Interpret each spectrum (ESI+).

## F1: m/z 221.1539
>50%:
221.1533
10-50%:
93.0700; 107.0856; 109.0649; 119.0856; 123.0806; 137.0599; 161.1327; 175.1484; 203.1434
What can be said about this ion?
The ion is C14H21O2+. Retention time: 532 s.
Peaks: 93.0700: C7H9+ | 107.0856: C8H11+ | 109.0649: C7H9O+ | 119.0856: C9H11+ | 123.0806: C8H11O+ (loss of C6H10O) | 137.0599: C8H9O2+ (loss of C6H12) | 161.1327: C12H17+ (loss of C2H4O2) | 175.1484: C13H19+ (loss of CH2O2) | 203.1434: C14H19O+ (loss of H2O) | 221.1533: precursor

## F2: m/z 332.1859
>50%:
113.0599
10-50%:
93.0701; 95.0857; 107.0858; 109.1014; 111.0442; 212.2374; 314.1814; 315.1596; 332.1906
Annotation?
Likely formula C19H22O4 ([M+NH4]+, ion C19H26NO4+). Retention time: 532 s.
Peaks: 93.0701: C7H9+ | 95.0857: C7H11+ | 107.0858: C8H11+ | 109.1014: C8H13+ | 111.0442: C6H7O2+ | 113.0599: C6H9O2+ | 315.1596: C19H23O4+ (loss of NH3)

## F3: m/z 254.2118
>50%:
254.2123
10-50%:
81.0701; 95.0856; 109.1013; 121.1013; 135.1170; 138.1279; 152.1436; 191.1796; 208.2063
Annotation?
The ion is C15H28NO2+. Retention time: 533 s.
Peaks: 81.0701: C6H9+ | 95.0856: C7H11+ | 109.1013: C8H13+ | 121.1013: C9H13+ | 135.1170: C10H15+ | 138.1279: C9H16N+ | 152.1436: C10H18N+ | 191.1796: C14H23+ (loss of CH5NO2) | 208.2063: C14H26N+ (loss of CH2O2) | 254.2123: precursor

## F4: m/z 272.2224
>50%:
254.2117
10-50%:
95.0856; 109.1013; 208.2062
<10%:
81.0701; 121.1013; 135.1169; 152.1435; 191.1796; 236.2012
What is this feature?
Likely formula C15H29NO3 ([M+H]+, ion C15H30NO3+). Retention time: 533 s.
Peaks: 81.0701: C6H9+ | 95.0856: C7H11+ | 109.1013: C8H13+ | 121.1013: C9H13+ | 135.1169: C10H15+ | 152.1435: C10H18N+ | 191.1796: C14H23+ (loss of CH7NO3) | 208.2062: C14H26N+ (loss of CH2O2 + H2O) | 236.2012: C15H26NO+ (loss of 2 H2O) | 254.2117: C15H28NO2+ (loss of H2O)
Structure candidates for C15H29NO3 [M+H]+, most likely first: 15-amino-15-oxopentadecanoic acid, NC(=O)CCCCCCCCCCCCCC(=O)O (in silico) (16%) | not listed (84%)

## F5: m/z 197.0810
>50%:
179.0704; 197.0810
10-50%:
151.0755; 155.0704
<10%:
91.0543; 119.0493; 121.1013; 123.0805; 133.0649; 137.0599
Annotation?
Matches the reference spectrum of Xanthoxylin. Formula C10H12O4, ion [M+H]+, structure COc1cc(O)c(C(C)=O)c(OC)c1. Class: Organic oxygen compounds / Organooxygen compounds. Retention time: 537 s.
Peaks: 91.0543: C7H7+ | 119.0493: C8H7O+ (loss of C2H6O3) | 123.0805: C8H11O+ (loss of C2H2O3) | 133.0649: C9H9O+ (loss of CH2O2 + H2O) | 137.0599: C8H9O2+ (loss of C2H4O2) | 151.0755: C9H11O2+ (loss of CH2O2) | 155.0704: C8H11O3+ (loss of C2H2O) | 179.0704: C10H11O3+ (loss of H2O) | 197.0810: precursor

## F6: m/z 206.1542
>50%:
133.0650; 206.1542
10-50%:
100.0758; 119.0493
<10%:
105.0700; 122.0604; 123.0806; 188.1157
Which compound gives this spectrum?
Likely formula C13H19NO ([M+H]+, ion C13H20NO+). Class: Benzene and substituted derivatives. Retention time: 538 s.
Peaks: 100.0758: C5H10NO+ | 119.0493: C8H7O+ (loss of C5H13N) | 133.0650: C9H9O+ (loss of C4H11N) | 206.1542: precursor

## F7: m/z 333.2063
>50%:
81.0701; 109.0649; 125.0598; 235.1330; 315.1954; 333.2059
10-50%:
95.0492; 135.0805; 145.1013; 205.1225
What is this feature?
Likely formula C20H28O4 ([M+H]+, ion C20H29O4+). Retention time: 541 s.
Peaks: 81.0701: C6H9+ | 95.0492: C6H7O+ | 109.0649: C7H9O+ | 125.0598: C7H9O2+ | 135.0805: C9H11O+ | 145.1013: C11H13+ | 205.1225: C13H17O2+ | 235.1330: C14H19O3+ (loss of C6H10O) | 315.1954: C20H27O3+ (loss of H2O) | 333.2059: precursor
Structure candidates for C20H28O4 [M+H]+, most likely first: PGB3 (LMFA03010141), CCC=CCC(O)C=CC1=C(CC=CCCCC(=O)O)C(=O)CC1 (32%) | not listed (68%)

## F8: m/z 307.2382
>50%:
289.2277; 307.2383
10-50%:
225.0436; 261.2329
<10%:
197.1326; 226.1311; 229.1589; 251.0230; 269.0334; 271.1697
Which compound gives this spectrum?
The ion is C18H31N2O2+. Retention time: 543 s.
Peaks: 197.1326: C15H17+ | 229.1589: C16H21O+ (loss of C2H10N2O) | 261.2329: C17H29N2+ (loss of CH2O2) | 289.2277: C18H29N2O+ (loss of H2O) | 307.2383: precursor

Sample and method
Source given for the study: environmental samples
Acquired on: Q Exactive
Preparation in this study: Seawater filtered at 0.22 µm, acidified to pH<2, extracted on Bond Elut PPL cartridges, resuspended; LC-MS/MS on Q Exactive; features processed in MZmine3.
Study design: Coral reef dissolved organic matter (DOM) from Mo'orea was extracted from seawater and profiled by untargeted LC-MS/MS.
Material: seawater DOM (PPL extract)
Method: Q Exactive LC-MS/MS, PPL extract
Setting: coral reef, Mo'orea
Project: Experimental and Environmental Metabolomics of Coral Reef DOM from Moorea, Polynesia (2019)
